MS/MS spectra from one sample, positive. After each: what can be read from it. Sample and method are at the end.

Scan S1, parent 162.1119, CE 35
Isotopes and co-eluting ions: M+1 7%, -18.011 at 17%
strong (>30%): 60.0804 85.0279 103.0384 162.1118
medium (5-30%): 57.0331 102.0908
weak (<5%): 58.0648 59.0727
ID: The ion is C7H16NO3+. (p = 1.00). It comes off at 8.6 min.
Peak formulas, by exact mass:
  57.0331: C3H5O+
  58.0648: C3H8N+
  60.0804: C3H10N+
  85.0279: C4H5O2+ loss of C3H11NO
  102.0908: C5H12NO+ loss of C2H4O2
  103.0384: C4H7O3+ loss of C3H9N
  162.1118: precursor

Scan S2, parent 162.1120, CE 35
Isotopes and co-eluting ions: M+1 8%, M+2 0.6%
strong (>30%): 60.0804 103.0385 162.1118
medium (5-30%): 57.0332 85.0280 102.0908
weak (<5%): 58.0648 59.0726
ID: The ion is C7H16NO3+. (p = 1.00). It comes off at 8.6 min.
Peak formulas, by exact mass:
  57.0332: C3H5O+
  58.0648: C3H8N+
  60.0804: C3H10N+
  85.0280: C4H5O2+ loss of C3H11NO
  102.0908: C5H12NO+ loss of C2H4O2
  103.0385: C4H7O3+ loss of C3H9N
  162.1118: precursor

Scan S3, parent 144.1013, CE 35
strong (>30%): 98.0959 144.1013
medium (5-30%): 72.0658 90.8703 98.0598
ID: The ion is C7H14NO2+. (p = 0.99). It comes off at 8.7 min.
Peak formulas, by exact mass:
  98.0598: C5H8NO+ loss of C2H6O
  98.0959: C6H12N+ loss of CH2O2
  144.1013: precursor

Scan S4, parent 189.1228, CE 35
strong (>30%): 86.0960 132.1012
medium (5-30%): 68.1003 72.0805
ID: C8H17N2O3+; most likely C8H16N2O3 as [M+H]+. No structure assigned. (p = 0.93). It comes off at 8.7 min.
Possible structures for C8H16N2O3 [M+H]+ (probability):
  Gly-Leu, CC(C)CC(NC(=O)CN)C(=O)O (22%)
  Gly-Ile, CCC(C)C(NC(=O)CN)C(=O)O (6%)
  H-Gly-NLE-OH, CCCCC(NC(=O)CN)C(=O)O (3%)
  other (69%)
Peak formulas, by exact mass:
  72.0805: C4H10N+
  86.0960: C5H12N+
  132.1012: C6H14NO2+ loss of C2H3NO

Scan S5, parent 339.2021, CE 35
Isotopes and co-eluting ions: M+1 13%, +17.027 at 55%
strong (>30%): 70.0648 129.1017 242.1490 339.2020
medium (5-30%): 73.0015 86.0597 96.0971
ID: C16H27N4O4+; most likely C16H26N4O4 as [M+H]+. No structure assigned. Likely class: Carboxylic acids and derivatives. (p = 0.91). It comes off at 8.7 min.
Peak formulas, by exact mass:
  70.0648: C4H8N+
  86.0597: C4H8NO+
  129.1017: C6H13N2O+
  242.1490: C11H20N3O3+ loss of C5H7NO
  339.2020: precursor

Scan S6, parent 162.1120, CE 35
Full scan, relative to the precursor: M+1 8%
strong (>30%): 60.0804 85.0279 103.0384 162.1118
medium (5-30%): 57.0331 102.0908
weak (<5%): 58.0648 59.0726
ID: The ion is C7H16NO3+. (p = 1.00). It comes off at 8.7 min.
Peak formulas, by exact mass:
  57.0331: C3H5O+
  58.0648: C3H8N+
  60.0804: C3H10N+
  85.0279: C4H5O2+ loss of C3H11NO
  102.0908: C5H12NO+ loss of C2H4O2
  103.0384: C4H7O3+ loss of C3H9N
  162.1118: precursor

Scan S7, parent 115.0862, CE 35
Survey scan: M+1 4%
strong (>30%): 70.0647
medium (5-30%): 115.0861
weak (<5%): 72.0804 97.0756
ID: The ion is C5H11N2O+. (p = 1.00). It comes off at 8.7 min.
Possible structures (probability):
  3-aminopiperidin-2-one, NC1CCCNC1=O as [M+H]+ (34%)
  Ornithine, NCCCC(N)C(=O)O as [M+H-H2O]+ (28%)
  prolinamide, NC(=O)C1CCCN1 as [M+H]+ (7%)
  other (31%)
Peak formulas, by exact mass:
  70.0647: C4H8N+ loss of CH3NO
  115.0861: precursor

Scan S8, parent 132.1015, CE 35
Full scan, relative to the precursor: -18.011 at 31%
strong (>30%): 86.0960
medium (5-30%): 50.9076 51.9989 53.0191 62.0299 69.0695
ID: C6H14NO2+; most likely C6H13NO2 as [M+H]+. No structure assigned. (p = 0.97). It comes off at 8.8 min.
Possible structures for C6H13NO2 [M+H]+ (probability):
  Leucine, CC(C)CC(N)C(=O)O (19%)
  Isoleucine, CCC(C)C(N)C(=O)O (11%)
  Norleucine, CCCCC(N)C(=O)O (8%)
  other (62%)
Peak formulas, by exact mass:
  69.0695: C5H9+ loss of CH5NO2
  86.0960: C5H12N+ loss of CH2O2

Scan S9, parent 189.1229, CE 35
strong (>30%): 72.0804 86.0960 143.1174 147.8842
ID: C8H17N2O3+; most likely C8H16N2O3 as [M+H]+. No structure assigned. (p = 0.97). It comes off at 8.8 min.
Peak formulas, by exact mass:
  72.0804: C4H10N+
  86.0960: C5H12N+
  143.1174: C7H15N2O+ loss of CH2O2

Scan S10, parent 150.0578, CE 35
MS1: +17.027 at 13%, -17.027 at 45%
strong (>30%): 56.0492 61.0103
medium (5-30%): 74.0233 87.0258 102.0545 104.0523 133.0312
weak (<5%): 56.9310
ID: Methionine, C5H11NO2S, [M+H]+, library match (level 2). SMILES CSCCC(N)C(=O)O. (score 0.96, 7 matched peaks). It comes off at 8.8 min.
Peak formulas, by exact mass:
  56.0492: C3H6N+ loss of C2H6O2S
  61.0103: C2H5S+ loss of C3H7NO2
  74.0233: C2H4NO2+ loss of C3H8S
  87.0258: C4H7S+ loss of CH5NO2
  102.0545: C4H8NO2+ loss of CH4S
  104.0523: C4H10NS+ loss of CH2O2
  133.0312: C5H9O2S+ loss of NH3

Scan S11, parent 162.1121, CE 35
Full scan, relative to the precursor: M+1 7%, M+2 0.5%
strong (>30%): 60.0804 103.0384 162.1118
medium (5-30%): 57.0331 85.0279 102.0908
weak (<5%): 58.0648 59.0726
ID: The ion is C7H16NO3+. (p = 1.00). It comes off at 8.8 min.
Peak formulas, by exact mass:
  57.0331: C3H5O+
  58.0648: C3H8N+
  60.0804: C3H10N+
  85.0279: C4H5O2+ loss of C3H11NO
  102.0908: C5H12NO+ loss of C2H4O2
  103.0384: C4H7O3+ loss of C3H9N
  162.1118: precursor

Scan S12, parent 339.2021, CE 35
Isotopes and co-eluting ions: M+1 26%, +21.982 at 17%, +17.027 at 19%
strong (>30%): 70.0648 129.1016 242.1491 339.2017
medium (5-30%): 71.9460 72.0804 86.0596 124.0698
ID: C16H27N4O4+; most likely C16H26N4O4 as [M+H]+. No structure assigned. Likely class: Carboxylic acids and derivatives. (p = 0.93). It comes off at 8.8 min.
Peak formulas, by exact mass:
  70.0648: C4H8N+
  72.0804: C4H10N+
  86.0596: C4H8NO+
  129.1016: C6H13N2O+
  242.1491: C11H20N3O3+ loss of C5H7NO
  339.2017: precursor

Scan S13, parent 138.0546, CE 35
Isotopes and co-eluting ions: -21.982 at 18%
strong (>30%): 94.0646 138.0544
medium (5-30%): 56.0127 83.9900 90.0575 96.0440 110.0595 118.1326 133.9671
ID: The ion is C7H8NO2+. (p = 1.00). It comes off at 8.8 min.
Peak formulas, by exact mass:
  56.0127: C2H2NO+ loss of C5H6O
  94.0646: C6H8N+ loss of CO2
  96.0440: C5H6NO+ loss of C2H2O
  110.0595: C6H8NO+ loss of CO
  138.0544: precursor

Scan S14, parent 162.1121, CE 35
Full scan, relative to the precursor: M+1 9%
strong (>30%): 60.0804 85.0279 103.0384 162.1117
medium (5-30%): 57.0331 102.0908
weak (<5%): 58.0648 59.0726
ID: The ion is C7H16NO3+. (p = 1.00). It comes off at 8.8 min.
Peak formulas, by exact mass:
  57.0331: C3H5O+
  58.0648: C3H8N+
  60.0804: C3H10N+
  85.0279: C4H5O2+ loss of C3H11NO
  102.0908: C5H12NO+ loss of C2H4O2
  103.0384: C4H7O3+ loss of C3H9N
  162.1117: precursor

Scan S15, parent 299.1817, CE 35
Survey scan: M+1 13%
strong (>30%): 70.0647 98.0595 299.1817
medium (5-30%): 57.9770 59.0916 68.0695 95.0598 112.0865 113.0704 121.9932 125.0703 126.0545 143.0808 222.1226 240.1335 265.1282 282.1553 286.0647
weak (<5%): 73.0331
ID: C12H23N6O3+; most likely C12H22N6O3 as [M+H]+. No structure assigned. (p = 0.92). It comes off at 8.9 min.
Possible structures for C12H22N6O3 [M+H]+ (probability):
  NC(=O)C(CCCN=C(N)N)NC(=O)CN1CCCC1=O (in silico) (9%)
  NC(=O)C(CCCN=C(N)N)NC(=O)C1CCCN1C=O (in silico) (5%)
  other (86%)
Peak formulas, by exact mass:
  70.0647: C4H8N+
  95.0598: C5H7N2+
  98.0595: C5H8NO+
  112.0865: C5H10N3+
  113.0704: C5H9N2O+
  125.0703: C6H9N2O+
  126.0545: C6H8NO2+
  143.0808: C6H11N2O2+
  222.1226: C11H16N3O2+ loss of CH7N3O
  240.1335: C11H18N3O3+ loss of CH5N3
  282.1553: C12H20N5O3+ loss of NH3
  299.1817: precursor

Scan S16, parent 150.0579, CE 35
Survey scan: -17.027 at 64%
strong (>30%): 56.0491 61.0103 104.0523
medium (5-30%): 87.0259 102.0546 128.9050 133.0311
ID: C5H11NO2S, seen as [M+H]+. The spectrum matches Methionine, CSCCC(N)C(=O)O (MSI level 2). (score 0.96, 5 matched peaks). It comes off at 8.9 min.
Peak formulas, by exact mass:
  56.0491: C3H6N+ loss of C2H6O2S
  61.0103: C2H5S+ loss of C3H7NO2
  102.0546: C4H8NO2+ loss of CH4S
  104.0523: C4H10NS+ loss of CH2O2
  133.0311: C5H9O2S+ loss of NH3

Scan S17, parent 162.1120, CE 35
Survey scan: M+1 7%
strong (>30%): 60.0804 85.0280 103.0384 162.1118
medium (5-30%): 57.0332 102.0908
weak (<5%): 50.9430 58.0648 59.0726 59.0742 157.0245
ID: The ion is C7H16NO3+. (p = 1.00). It comes off at 8.9 min.
Peak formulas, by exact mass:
  57.0332: C3H5O+
  58.0648: C3H8N+
  60.0804: C3H10N+
  85.0280: C4H5O2+ loss of C3H11NO
  102.0908: C5H12NO+ loss of C2H4O2
  103.0384: C4H7O3+ loss of C3H9N
  162.1118: precursor

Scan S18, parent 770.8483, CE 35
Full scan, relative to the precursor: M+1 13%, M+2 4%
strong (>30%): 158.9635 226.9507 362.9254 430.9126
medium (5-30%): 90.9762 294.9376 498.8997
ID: No annotation. It comes off at 8.9 min.

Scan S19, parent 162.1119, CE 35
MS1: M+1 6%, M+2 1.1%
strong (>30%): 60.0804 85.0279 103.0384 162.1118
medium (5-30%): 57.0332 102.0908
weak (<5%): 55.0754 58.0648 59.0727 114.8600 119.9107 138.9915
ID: The ion is C7H16NO3+. Likely class: Organonitrogen compounds. (p = 1.00). It comes off at 8.9 min.
Peak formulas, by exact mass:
  57.0332: C3H5O+
  58.0648: C3H8N+
  60.0804: C3H10N+
  85.0279: C4H5O2+ loss of C3H11NO
  102.0908: C5H12NO+ loss of C2H4O2
  103.0384: C4H7O3+ loss of C3H9N
  162.1118: precursor

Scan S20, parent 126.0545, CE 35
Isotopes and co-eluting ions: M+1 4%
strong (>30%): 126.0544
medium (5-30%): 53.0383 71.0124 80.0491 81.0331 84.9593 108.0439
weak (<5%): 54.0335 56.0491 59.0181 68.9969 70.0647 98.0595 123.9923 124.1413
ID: The ion is C6H8NO2+. (p = 1.00). It comes off at 9.0 min.
Peak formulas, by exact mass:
  53.0383: C4H5+ loss of C2H3NO2
  54.0335: C3H4N+ loss of C3H4O2
  56.0491: C3H6N+ loss of C3H2O2
  68.9969: C3HO2+ loss of C3H7N
  70.0647: C4H8N+ loss of C2O2
  71.0124: C3H3O2+ loss of C3H5N
  80.0491: C5H6N+ loss of CH2O2
  81.0331: C5H5O+ loss of CH3NO
  98.0595: C5H8NO+ loss of CO
  108.0439: C6H6NO+ loss of H2O
  126.0544: precursor

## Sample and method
Organism: Homo sapiens
Acquired on: Obitrap ID-X Tribrid
This injection: material: tibial bone; clinical group: deceased body donor; method: HILIC, positive ESI, metabolomics; decomposition stage: Fresh; time: 2-10 days (fresh, pre-placement)
Dataset: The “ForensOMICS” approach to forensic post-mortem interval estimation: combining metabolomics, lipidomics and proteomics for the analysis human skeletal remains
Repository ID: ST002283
